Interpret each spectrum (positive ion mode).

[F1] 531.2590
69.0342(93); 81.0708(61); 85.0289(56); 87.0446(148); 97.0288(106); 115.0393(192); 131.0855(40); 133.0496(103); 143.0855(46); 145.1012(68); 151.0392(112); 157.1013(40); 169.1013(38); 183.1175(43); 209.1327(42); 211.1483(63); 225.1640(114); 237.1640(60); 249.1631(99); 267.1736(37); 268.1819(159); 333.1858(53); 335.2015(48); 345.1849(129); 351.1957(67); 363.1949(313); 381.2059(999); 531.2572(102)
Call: Ion formula C29H39O9+; adduct and structure open. Likely class: Steroids and steroid derivatives. RT = 6.6 min.
Fragment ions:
- 69.0342 C4H5O+
- 81.0708 C6H9+
- 85.0289 C4H5O2+
- 87.0446 C4H7O2+
- 97.0288 C5H5O2+
- 115.0393 C5H7O3+
- 133.0496 C5H9O4+
- 143.0855 C11H11+
- 145.1012 C11H13+
- 151.0392 C8H7O3+
- 183.1175 C14H15+
- 209.1327 C16H17+
- 211.1483 C16H19+
- 225.1640 C17H21+
- 237.1640 C18H21+
- 249.1631 C19H21+
- 268.1819 C19H24O+•
- 333.1858 C23H25O2+
- 335.2015 C23H27O2+
- 351.1957 C23H27O3+
- 363.1949 C24H27O3+
- 381.2059 C24H29O4+
- 531.2572 C29H39O9+ precursor

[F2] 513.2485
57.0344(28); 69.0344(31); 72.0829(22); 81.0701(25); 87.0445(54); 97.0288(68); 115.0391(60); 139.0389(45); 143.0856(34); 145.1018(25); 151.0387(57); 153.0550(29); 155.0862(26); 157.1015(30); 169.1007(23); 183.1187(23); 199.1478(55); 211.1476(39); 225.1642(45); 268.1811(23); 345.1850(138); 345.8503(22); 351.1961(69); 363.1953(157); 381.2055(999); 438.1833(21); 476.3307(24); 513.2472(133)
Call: Ion formula C29H37O8+; adduct and structure open. Likely class: Steroids and steroid derivatives. RT = 6.6 min.
Fragment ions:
- 87.0445 C4H7O2+
- 97.0288 C5H5O2+
- 115.0391 C5H7O3+
- 139.0389 C7H7O3+
- 151.0387 C8H7O3+
- 199.1478 C15H19+
- 225.1642 C17H21+
- 345.1850 C24H25O2+
- 351.1961 C23H27O3+
- 363.1953 C24H27O3+
- 381.2055 C24H29O4+
- 513.2472 C29H37O8+ precursor

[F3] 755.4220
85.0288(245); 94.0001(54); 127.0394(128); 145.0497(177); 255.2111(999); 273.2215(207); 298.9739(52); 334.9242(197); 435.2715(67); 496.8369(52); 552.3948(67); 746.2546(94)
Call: Ion formula C39H63O14+; adduct and structure open. Likely class: Steroids and steroid derivatives. RT = 6.6 min.
Fragment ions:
- 85.0288 C4H5O2+
- 127.0394 C6H7O3+
- 145.0497 C6H9O4+
- 255.2111 C19H27+
- 273.2215 C19H29O+

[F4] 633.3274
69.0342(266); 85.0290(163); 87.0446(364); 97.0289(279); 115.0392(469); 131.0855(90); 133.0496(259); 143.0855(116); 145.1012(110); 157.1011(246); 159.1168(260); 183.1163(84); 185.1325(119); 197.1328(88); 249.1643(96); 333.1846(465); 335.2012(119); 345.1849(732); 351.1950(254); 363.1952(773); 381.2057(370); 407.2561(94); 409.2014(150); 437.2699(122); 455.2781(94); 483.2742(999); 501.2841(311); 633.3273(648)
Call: Ion formula C34H49O11+; adduct and structure open. Likely class: Steroids and steroid derivatives. RT = 6.7 min.
Fragment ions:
- 69.0342 C4H5O+
- 85.0290 C4H5O2+
- 87.0446 C4H7O2+
- 97.0289 C5H5O2+
- 115.0392 C5H7O3+
- 131.0855 C10H11+
- 133.0496 C5H9O4+
- 143.0855 C11H11+
- 145.1012 C11H13+
- 157.1011 C12H13+
- 159.1168 C12H15+
- 183.1163 C14H15+
- 185.1325 C14H17+
- 197.1328 C15H17+
- 249.1643 C19H21+
- 333.1846 C23H25O2+
- 335.2012 C23H27O2+
- 345.1849 C24H25O2+
- 351.1950 C23H27O3+
- 363.1952 C24H27O3+
- 381.2057 C24H29O4+
- 409.2014 C25H29O5+
- 437.2699 C28H37O4+
- 455.2781 C28H39O5+
- 483.2742 C29H39O6+
- 501.2841 C29H41O7+
- 633.3273 C34H49O11+ precursor

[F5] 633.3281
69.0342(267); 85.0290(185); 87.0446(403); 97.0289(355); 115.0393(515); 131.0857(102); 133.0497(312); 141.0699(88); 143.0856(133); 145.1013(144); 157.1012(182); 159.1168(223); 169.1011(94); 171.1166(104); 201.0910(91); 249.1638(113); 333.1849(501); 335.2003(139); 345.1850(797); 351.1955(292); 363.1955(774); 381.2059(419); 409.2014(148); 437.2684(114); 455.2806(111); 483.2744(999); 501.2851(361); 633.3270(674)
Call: Ion formula C34H49O11+; adduct and structure open. Likely class: Steroids and steroid derivatives. RT = 6.7 min.
Fragment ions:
- 69.0342 C4H5O+
- 85.0290 C4H5O2+
- 87.0446 C4H7O2+
- 97.0289 C5H5O2+
- 115.0393 C5H7O3+
- 131.0857 C10H11+
- 133.0497 C5H9O4+
- 141.0699 C11H9+
- 143.0856 C11H11+
- 145.1013 C11H13+
- 157.1012 C12H13+
- 159.1168 C12H15+
- 169.1011 C13H13+
- 171.1166 C13H15+
- 201.0910 C13H13O2+
- 249.1638 C19H21+
- 333.1849 C23H25O2+
- 335.2003 C23H27O2+
- 345.1850 C24H25O2+
- 351.1955 C23H27O3+
- 363.1955 C24H27O3+
- 381.2059 C24H29O4+
- 409.2014 C25H29O5+
- 437.2684 C28H37O4+
- 455.2806 C28H39O5+
- 483.2744 C29H39O6+
- 501.2851 C29H41O7+
- 633.3270 C34H49O11+ precursor

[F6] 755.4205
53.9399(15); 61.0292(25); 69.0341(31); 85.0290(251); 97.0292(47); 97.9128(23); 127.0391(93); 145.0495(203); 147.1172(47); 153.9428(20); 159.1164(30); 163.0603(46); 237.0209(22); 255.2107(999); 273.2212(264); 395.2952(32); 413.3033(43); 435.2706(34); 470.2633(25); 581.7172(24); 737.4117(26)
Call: Ion formula C39H63O14+; adduct and structure open. Likely class: Steroids and steroid derivatives. RT = 6.7 min.
Fragment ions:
- 85.0290 C4H5O2+
- 97.0292 C5H5O2+
- 127.0391 C6H7O3+
- 145.0495 C6H9O4+
- 147.1172 C11H15+
- 163.0603 C6H11O5+
- 255.2107 C19H27+
- 273.2212 C19H29O+
- 413.3033 C27H41O3+

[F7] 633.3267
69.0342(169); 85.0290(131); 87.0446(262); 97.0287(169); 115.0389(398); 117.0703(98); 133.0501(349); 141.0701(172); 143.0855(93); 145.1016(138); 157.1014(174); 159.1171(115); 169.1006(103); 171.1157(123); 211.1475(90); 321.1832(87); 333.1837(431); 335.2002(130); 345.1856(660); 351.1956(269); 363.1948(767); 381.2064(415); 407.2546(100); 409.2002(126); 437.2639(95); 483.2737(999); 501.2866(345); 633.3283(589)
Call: Ion formula C34H49O11+; adduct and structure open. Likely class: Steroids and steroid derivatives. RT = 6.8 min.
Fragment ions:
- 69.0342 C4H5O+
- 85.0290 C4H5O2+
- 87.0446 C4H7O2+
- 97.0287 C5H5O2+
- 115.0389 C5H7O3+
- 117.0703 C9H9+
- 133.0501 C5H9O4+
- 141.0701 C11H9+
- 143.0855 C11H11+
- 145.1016 C11H13+
- 157.1014 C12H13+
- 159.1171 C12H15+
- 169.1006 C13H13+
- 211.1475 C16H19+
- 333.1837 C23H25O2+
- 335.2002 C23H27O2+
- 345.1856 C24H25O2+
- 351.1956 C23H27O3+
- 363.1948 C24H27O3+
- 381.2064 C24H29O4+
- 409.2002 C25H29O5+
- 483.2737 C29H39O6+
- 501.2866 C29H41O7+
- 633.3283 C34H49O11+ precursor

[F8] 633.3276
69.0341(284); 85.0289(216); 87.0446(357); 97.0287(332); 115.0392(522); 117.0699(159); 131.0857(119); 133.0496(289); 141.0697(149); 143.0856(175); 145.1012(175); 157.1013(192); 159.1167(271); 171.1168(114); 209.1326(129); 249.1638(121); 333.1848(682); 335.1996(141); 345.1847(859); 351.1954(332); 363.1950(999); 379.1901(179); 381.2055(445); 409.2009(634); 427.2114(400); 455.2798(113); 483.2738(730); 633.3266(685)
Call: Ion formula C34H49O11+; adduct and structure open. Likely class: Steroids and steroid derivatives. RT = 7.1 min.
Fragment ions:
- 69.0341 C4H5O+
- 85.0289 C4H5O2+
- 87.0446 C4H7O2+
- 97.0287 C5H5O2+
- 115.0392 C5H7O3+
- 117.0699 C9H9+
- 131.0857 C10H11+
- 133.0496 C5H9O4+
- 141.0697 C11H9+
- 143.0856 C11H11+
- 145.1012 C11H13+
- 157.1013 C12H13+
- 159.1167 C12H15+
- 171.1168 C13H15+
- 209.1326 C16H17+
- 249.1638 C19H21+
- 333.1848 C23H25O2+
- 335.1996 C23H27O2+
- 345.1847 C24H25O2+
- 351.1954 C23H27O3+
- 363.1950 C24H27O3+
- 379.1901 C24H27O4+
- 381.2055 C24H29O4+
- 409.2009 C25H29O5+
- 427.2114 C25H31O6+
- 455.2798 C28H39O5+
- 483.2738 C29H39O6+
- 633.3266 C34H49O11+ precursor

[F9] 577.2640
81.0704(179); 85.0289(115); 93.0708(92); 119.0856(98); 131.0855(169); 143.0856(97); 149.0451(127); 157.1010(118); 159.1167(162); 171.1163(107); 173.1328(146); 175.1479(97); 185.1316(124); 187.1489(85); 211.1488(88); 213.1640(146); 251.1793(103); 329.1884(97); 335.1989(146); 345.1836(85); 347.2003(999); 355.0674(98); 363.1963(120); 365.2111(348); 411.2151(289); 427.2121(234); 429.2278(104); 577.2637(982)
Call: Ion formula C30H41O11+; adduct and structure open. RT = 7.1 min.
Fragment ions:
- 81.0704 C6H9+
- 85.0289 C4H5O2+
- 93.0708 C7H9+
- 119.0856 C9H11+
- 131.0855 C10H11+
- 143.0856 C11H11+
- 149.0451 C5H9O5+
- 157.1010 C12H13+
- 159.1167 C12H15+
- 171.1163 C13H15+
- 173.1328 C13H17+
- 175.1479 C13H19+
- 187.1489 C14H19+
- 211.1488 C16H19+
- 213.1640 C16H21+
- 251.1793 C19H23+
- 347.2003 C24H27O2+
- 355.0674 C15H15O10+
- 363.1963 C24H27O3+
- 365.2111 C24H29O3+
- 411.2151 C25H31O5+
- 427.2121 C25H31O6+
- 429.2278 C25H33O6+
- 577.2637 C30H41O11+ precursor

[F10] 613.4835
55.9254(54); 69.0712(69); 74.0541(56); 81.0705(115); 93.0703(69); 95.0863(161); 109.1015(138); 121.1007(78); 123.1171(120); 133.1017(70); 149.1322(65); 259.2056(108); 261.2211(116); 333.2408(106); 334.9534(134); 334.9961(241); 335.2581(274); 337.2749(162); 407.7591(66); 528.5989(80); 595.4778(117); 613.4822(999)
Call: Tentative composition C39H65O5+. RT = 7.1 min.
Fragment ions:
- 81.0705 C6H9+
- 93.0703 C7H9+
- 95.0863 C7H11+
- 109.1015 C8H13+
- 121.1007 C9H13+
- 123.1171 C9H15+
- 133.1017 C10H13+
- 149.1322 C11H17+
- 259.2056 C18H27O+
- 261.2211 C18H29O+
- 335.2581 C21H35O3+
- 337.2749 C21H37O3+
- 613.4822 C39H65O5+ precursor

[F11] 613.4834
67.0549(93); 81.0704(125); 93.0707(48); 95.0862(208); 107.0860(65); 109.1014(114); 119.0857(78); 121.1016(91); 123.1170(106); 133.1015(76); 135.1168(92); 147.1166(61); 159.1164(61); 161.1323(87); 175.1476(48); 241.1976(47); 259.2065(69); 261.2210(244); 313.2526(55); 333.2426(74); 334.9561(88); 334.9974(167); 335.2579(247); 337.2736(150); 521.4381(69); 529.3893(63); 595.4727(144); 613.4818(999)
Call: Ion C39H65O5+, likely [M+H]+ of C39H64O5; structure open. Likely class: Glycerolipids. RT = 7.2 min.
Fragment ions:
- 67.0549 C5H7+
- 81.0704 C6H9+
- 93.0707 C7H9+
- 95.0862 C7H11+
- 107.0860 C8H11+
- 109.1014 C8H13+
- 119.0857 C9H11+
- 121.1016 C9H13+
- 123.1170 C9H15+
- 133.1015 C10H13+
- 135.1168 C10H15+
- 147.1166 C11H15+
- 159.1164 C12H15+
- 161.1323 C12H17+
- 175.1476 C13H19+
- 259.2065 C18H27O+
- 261.2210 C18H29O+
- 313.2526 C22H33O+
- 333.2426 C21H33O3+
- 335.2579 C21H35O3+
- 337.2736 C21H37O3+
- 521.4381 C36H57O2+ (C3H8O3 lost)
- 529.3893 C33H53O5+ (C6H12 lost)
- 595.4727 C39H63O4+ (H2O lost)
- 613.4818 C39H65O5+ precursor

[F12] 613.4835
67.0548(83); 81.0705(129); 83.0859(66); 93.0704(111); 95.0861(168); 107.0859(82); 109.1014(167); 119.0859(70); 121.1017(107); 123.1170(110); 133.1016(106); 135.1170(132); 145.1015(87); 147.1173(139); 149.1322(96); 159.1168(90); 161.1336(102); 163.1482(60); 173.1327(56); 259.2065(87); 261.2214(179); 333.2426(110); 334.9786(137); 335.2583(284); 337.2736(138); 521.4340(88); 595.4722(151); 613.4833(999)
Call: Ion C39H65O5+, likely [M+H]+ of C39H64O5; structure open. Likely class: Glycerolipids. RT = 7.2 min.
Fragment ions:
- 67.0548 C5H7+
- 81.0705 C6H9+
- 83.0859 C6H11+
- 93.0704 C7H9+
- 95.0861 C7H11+
- 107.0859 C8H11+
- 109.1014 C8H13+
- 119.0859 C9H11+
- 121.1017 C9H13+
- 123.1170 C9H15+
- 133.1016 C10H13+
- 135.1170 C10H15+
- 145.1015 C11H13+
- 147.1173 C11H15+
- 149.1322 C11H17+
- 159.1168 C12H15+
- 161.1336 C12H17+
- 163.1482 C12H19+
- 173.1327 C13H17+
- 259.2065 C18H27O+
- 261.2214 C18H29O+
- 333.2426 C21H33O3+
- 335.2583 C21H35O3+
- 337.2736 C21H37O3+
- 521.4340 C36H57O2+ (C3H8O3 lost)
- 595.4722 C39H63O4+ (H2O lost)
- 613.4833 C39H65O5+ precursor

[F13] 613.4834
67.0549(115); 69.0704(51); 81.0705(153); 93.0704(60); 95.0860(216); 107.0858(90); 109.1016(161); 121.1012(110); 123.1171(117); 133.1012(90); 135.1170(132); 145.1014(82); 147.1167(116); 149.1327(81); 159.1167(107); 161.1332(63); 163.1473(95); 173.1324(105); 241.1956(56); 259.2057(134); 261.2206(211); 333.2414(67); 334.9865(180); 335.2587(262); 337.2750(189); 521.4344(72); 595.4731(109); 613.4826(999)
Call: Ion C39H65O5+, likely [M+H]+ of C39H64O5; structure open. Likely class: Glycerolipids. RT = 7.2 min.
Fragment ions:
- 67.0549 C5H7+
- 69.0704 C5H9+
- 81.0705 C6H9+
- 93.0704 C7H9+
- 95.0860 C7H11+
- 107.0858 C8H11+
- 109.1016 C8H13+
- 121.1012 C9H13+
- 123.1171 C9H15+
- 133.1012 C10H13+
- 135.1170 C10H15+
- 145.1014 C11H13+
- 147.1167 C11H15+
- 149.1327 C11H17+
- 159.1167 C12H15+
- 161.1332 C12H17+
- 163.1473 C12H19+
- 173.1324 C13H17+
- 241.1956 C18H25+
- 259.2057 C18H27O+
- 261.2206 C18H29O+
- 333.2414 C21H33O3+
- 335.2587 C21H35O3+
- 337.2750 C21H37O3+
- 521.4344 C36H57O2+ (C3H8O3 lost)
- 595.4731 C39H63O4+ (H2O lost)
- 613.4826 C39H65O5+ precursor

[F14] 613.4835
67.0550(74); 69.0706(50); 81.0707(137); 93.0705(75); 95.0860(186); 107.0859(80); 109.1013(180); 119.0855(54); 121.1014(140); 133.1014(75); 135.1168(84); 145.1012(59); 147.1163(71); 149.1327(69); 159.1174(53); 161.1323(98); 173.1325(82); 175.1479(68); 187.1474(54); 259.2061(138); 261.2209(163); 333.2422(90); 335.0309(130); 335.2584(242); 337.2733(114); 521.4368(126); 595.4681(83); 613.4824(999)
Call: Ion C39H65O5+, likely [M+H]+ of C39H64O5; structure open. Likely class: Glycerolipids. RT = 7.3 min.
Fragment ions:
- 67.0550 C5H7+
- 69.0706 C5H9+
- 81.0707 C6H9+
- 93.0705 C7H9+
- 95.0860 C7H11+
- 107.0859 C8H11+
- 109.1013 C8H13+
- 119.0855 C9H11+
- 121.1014 C9H13+
- 133.1014 C10H13+
- 135.1168 C10H15+
- 145.1012 C11H13+
- 147.1163 C11H15+
- 149.1327 C11H17+
- 159.1174 C12H15+
- 161.1323 C12H17+
- 173.1325 C13H17+
- 175.1479 C13H19+
- 187.1474 C14H19+
- 259.2061 C18H27O+
- 261.2209 C18H29O+
- 333.2422 C21H33O3+
- 335.2584 C21H35O3+
- 337.2733 C21H37O3+
- 521.4368 C36H57O2+ (C3H8O3 lost)
- 613.4824 C39H65O5+ precursor

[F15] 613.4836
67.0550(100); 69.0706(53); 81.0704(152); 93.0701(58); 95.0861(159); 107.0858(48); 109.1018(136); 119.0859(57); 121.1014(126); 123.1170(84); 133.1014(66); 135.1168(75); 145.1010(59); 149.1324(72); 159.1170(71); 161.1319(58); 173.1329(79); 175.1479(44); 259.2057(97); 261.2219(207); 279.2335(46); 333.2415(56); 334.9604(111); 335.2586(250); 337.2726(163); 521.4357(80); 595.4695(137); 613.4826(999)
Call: Ion C39H65O5+, likely [M+H]+ of C39H64O5; structure open. Likely class: Glycerolipids. RT = 7.3 min.
Fragment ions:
- 67.0550 C5H7+
- 69.0706 C5H9+
- 81.0704 C6H9+
- 93.0701 C7H9+
- 95.0861 C7H11+
- 107.0858 C8H11+
- 109.1018 C8H13+
- 119.0859 C9H11+
- 121.1014 C9H13+
- 123.1170 C9H15+
- 133.1014 C10H13+
- 135.1168 C10H15+
- 145.1010 C11H13+
- 149.1324 C11H17+
- 159.1170 C12H15+
- 161.1319 C12H17+
- 173.1329 C13H17+
- 175.1479 C13H19+
- 259.2057 C18H27O+
- 261.2219 C18H29O+
- 279.2335 C18H31O2+
- 333.2415 C21H33O3+
- 335.2586 C21H35O3+
- 337.2726 C21H37O3+
- 521.4357 C36H57O2+ (C3H8O3 lost)
- 613.4826 C39H65O5+ precursor

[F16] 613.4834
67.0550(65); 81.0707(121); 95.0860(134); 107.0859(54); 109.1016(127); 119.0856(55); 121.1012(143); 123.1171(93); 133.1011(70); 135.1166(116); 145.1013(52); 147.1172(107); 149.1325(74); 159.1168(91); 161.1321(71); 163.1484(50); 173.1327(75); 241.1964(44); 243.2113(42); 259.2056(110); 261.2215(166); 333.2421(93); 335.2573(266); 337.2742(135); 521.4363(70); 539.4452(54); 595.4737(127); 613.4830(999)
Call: Ion C39H65O5+, likely [M+H]+ of C39H64O5; structure open. Likely class: Glycerolipids. RT = 7.3 min.
Fragment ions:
- 67.0550 C5H7+
- 81.0707 C6H9+
- 95.0860 C7H11+
- 107.0859 C8H11+
- 109.1016 C8H13+
- 119.0856 C9H11+
- 121.1012 C9H13+
- 123.1171 C9H15+
- 133.1011 C10H13+
- 135.1166 C10H15+
- 145.1013 C11H13+
- 147.1172 C11H15+
- 149.1325 C11H17+
- 159.1168 C12H15+
- 161.1321 C12H17+
- 163.1484 C12H19+
- 173.1327 C13H17+
- 241.1964 C18H25+
- 243.2113 C18H27+
- 259.2056 C18H27O+
- 261.2215 C18H29O+
- 333.2421 C21H33O3+
- 335.2573 C21H35O3+
- 337.2742 C21H37O3+
- 521.4363 C36H57O2+ (C3H8O3 lost)
- 539.4452 C36H59O3+ (C3H6O2 lost)
- 595.4737 C39H63O4+ (H2O lost)
- 613.4830 C39H65O5+ precursor

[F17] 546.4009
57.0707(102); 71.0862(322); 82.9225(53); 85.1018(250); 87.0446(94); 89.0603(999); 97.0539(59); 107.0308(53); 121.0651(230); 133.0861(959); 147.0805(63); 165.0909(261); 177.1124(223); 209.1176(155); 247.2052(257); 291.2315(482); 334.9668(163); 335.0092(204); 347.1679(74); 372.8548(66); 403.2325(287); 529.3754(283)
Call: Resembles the [M+NH4]+ spectrum of Nonoxynol-9 (CCCCCCCCCc1ccc(OCCOCCOCCOCCOCCOCCOCCOCCOCCO)cc1, m/z 634.4525); the precursor differs by -C4H8O2. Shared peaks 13, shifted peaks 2. So [M+NH4]+ of C29H52O8. Treat the relationship as a lead only. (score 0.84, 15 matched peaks). RT = 7.3 min.
Fragment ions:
- 57.0707 C4H9+
- 71.0862 C5H11+
- 85.1018 C6H13+
- 87.0446 C4H7O2+
- 121.0651 C8H9O+
- 147.0805 C10H11O+
- 165.0909 C10H13O2+
- 209.1176 C12H17O3+
- 247.2052 C17H27O+
- 291.2315 C19H31O2+
- 403.2325 C20H35O8+
- 529.3754 C29H53O8+ (NH3 lost)

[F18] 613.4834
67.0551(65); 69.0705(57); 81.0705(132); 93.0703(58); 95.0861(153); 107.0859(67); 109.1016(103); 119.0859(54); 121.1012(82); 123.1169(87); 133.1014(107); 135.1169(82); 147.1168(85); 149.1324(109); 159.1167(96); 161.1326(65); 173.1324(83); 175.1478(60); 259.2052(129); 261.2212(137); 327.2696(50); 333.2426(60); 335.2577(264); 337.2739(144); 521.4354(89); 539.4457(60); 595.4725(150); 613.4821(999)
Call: Ion C39H65O5+, likely [M+H]+ of C39H64O5; structure open. Likely class: Glycerolipids. RT = 7.3 min.
Fragment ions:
- 67.0551 C5H7+
- 69.0705 C5H9+
- 81.0705 C6H9+
- 93.0703 C7H9+
- 95.0861 C7H11+
- 107.0859 C8H11+
- 109.1016 C8H13+
- 119.0859 C9H11+
- 121.1012 C9H13+
- 123.1169 C9H15+
- 133.1014 C10H13+
- 135.1169 C10H15+
- 147.1168 C11H15+
- 149.1324 C11H17+
- 159.1167 C12H15+
- 161.1326 C12H17+
- 173.1324 C13H17+
- 175.1478 C13H19+
- 259.2052 C18H27O+
- 261.2212 C18H29O+
- 327.2696 C23H35O+
- 333.2426 C21H33O3+
- 335.2577 C21H35O3+
- 337.2739 C21H37O3+
- 521.4354 C36H57O2+ (C3H8O3 lost)
- 539.4457 C36H59O3+ (C3H6O2 lost)
- 595.4725 C39H63O4+ (H2O lost)
- 613.4821 C39H65O5+ precursor

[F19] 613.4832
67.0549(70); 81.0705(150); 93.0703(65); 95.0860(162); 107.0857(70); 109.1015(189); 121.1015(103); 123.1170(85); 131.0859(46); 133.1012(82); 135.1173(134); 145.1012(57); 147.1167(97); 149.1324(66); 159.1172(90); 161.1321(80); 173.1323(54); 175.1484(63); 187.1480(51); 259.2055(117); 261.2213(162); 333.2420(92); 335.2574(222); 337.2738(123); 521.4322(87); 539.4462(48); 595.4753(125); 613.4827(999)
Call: Ion C39H65O5+, likely [M+H]+ of C39H64O5; structure open. Likely class: Glycerolipids. RT = 7.3 min.
Fragment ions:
- 67.0549 C5H7+
- 81.0705 C6H9+
- 93.0703 C7H9+
- 95.0860 C7H11+
- 107.0857 C8H11+
- 109.1015 C8H13+
- 121.1015 C9H13+
- 123.1170 C9H15+
- 131.0859 C10H11+
- 133.1012 C10H13+
- 135.1173 C10H15+
- 145.1012 C11H13+
- 147.1167 C11H15+
- 149.1324 C11H17+
- 159.1172 C12H15+
- 161.1321 C12H17+
- 173.1323 C13H17+
- 175.1484 C13H19+
- 187.1480 C14H19+
- 259.2055 C18H27O+
- 261.2213 C18H29O+
- 333.2420 C21H33O3+
- 335.2574 C21H35O3+
- 337.2738 C21H37O3+
- 539.4462 C36H59O3+ (C3H6O2 lost)
- 595.4753 C39H63O4+ (H2O lost)
- 613.4827 C39H65O5+ precursor

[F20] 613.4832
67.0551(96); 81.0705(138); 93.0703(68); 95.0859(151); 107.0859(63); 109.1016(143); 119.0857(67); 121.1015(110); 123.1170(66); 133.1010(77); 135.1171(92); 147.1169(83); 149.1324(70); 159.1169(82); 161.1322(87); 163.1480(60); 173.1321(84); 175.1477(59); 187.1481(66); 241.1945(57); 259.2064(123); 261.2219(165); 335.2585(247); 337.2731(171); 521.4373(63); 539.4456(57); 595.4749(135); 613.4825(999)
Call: Ion formula C39H65O5+; adduct and structure open. Likely class: Glycerolipids. RT = 7.3 min.
Fragment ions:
- 67.0551 C5H7+
- 81.0705 C6H9+
- 93.0703 C7H9+
- 95.0859 C7H11+
- 107.0859 C8H11+
- 109.1016 C8H13+
- 119.0857 C9H11+
- 121.1015 C9H13+
- 123.1170 C9H15+
- 133.1010 C10H13+
- 135.1171 C10H15+
- 147.1169 C11H15+
- 149.1324 C11H17+
- 159.1169 C12H15+
- 161.1322 C12H17+
- 163.1480 C12H19+
- 173.1321 C13H17+
- 175.1477 C13H19+
- 187.1481 C14H19+
- 241.1945 C18H25+
- 259.2064 C18H27O+
- 261.2219 C18H29O+
- 335.2585 C21H35O3+
- 337.2731 C21H37O3+
- 521.4373 C36H57O2+ (C3H8O3 lost)
- 539.4456 C36H59O3+ (C3H6O2 lost)
- 595.4749 C39H63O4+ (H2O lost)
- 613.4825 C39H65O5+ precursor

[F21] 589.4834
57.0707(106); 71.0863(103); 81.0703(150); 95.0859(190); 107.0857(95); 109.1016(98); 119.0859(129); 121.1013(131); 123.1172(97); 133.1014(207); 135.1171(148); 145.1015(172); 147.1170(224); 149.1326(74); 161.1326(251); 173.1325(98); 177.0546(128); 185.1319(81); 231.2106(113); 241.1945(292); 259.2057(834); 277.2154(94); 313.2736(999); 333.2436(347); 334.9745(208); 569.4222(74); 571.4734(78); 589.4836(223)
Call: Ion C37H65O5+, likely [M+H]+ of C37H64O5; structure open. Likely class: Glycerolipids. RT = 7.3 min.
Fragment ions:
- 57.0707 C4H9+
- 71.0863 C5H11+
- 81.0703 C6H9+
- 95.0859 C7H11+
- 107.0857 C8H11+
- 109.1016 C8H13+
- 119.0859 C9H11+
- 121.1013 C9H13+
- 123.1172 C9H15+
- 133.1014 C10H13+
- 135.1171 C10H15+
- 145.1015 C11H13+
- 147.1170 C11H15+
- 149.1326 C11H17+
- 161.1326 C12H17+
- 173.1325 C13H17+
- 177.0546 C10H9O3+
- 185.1319 C14H17+
- 231.2106 C17H27+
- 241.1945 C18H25+
- 259.2057 C18H27O+
- 277.2154 C18H29O2+
- 313.2736 C19H37O3+
- 333.2436 C21H33O3+
- 571.4734 C37H63O4+ (H2O lost)
- 589.4836 C37H65O5+ precursor

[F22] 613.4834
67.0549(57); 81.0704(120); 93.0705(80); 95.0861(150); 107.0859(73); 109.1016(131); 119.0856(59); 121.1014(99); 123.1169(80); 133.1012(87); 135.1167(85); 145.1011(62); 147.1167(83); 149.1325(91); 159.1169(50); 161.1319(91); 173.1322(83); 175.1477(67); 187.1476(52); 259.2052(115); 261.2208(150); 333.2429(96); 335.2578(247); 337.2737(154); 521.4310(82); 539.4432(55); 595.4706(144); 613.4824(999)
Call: Ion formula C39H65O5+; adduct and structure open. Likely class: Glycerolipids. RT = 7.3 min.
Fragment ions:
- 67.0549 C5H7+
- 81.0704 C6H9+
- 93.0705 C7H9+
- 95.0861 C7H11+
- 107.0859 C8H11+
- 109.1016 C8H13+
- 119.0856 C9H11+
- 121.1014 C9H13+
- 123.1169 C9H15+
- 133.1012 C10H13+
- 135.1167 C10H15+
- 145.1011 C11H13+
- 147.1167 C11H15+
- 149.1325 C11H17+
- 159.1169 C12H15+
- 161.1319 C12H17+
- 173.1322 C13H17+
- 175.1477 C13H19+
- 187.1476 C14H19+
- 259.2052 C18H27O+
- 261.2208 C18H29O+
- 333.2429 C21H33O3+
- 335.2578 C21H35O3+
- 337.2737 C21H37O3+
- 595.4706 C39H63O4+ (H2O lost)
- 613.4824 C39H65O5+ precursor

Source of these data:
Sample origin: Gaultheria procumbens
MS platform: Orbitrap Fusion
Sample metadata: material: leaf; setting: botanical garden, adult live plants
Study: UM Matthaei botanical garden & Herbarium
Keywords: Plant peptides
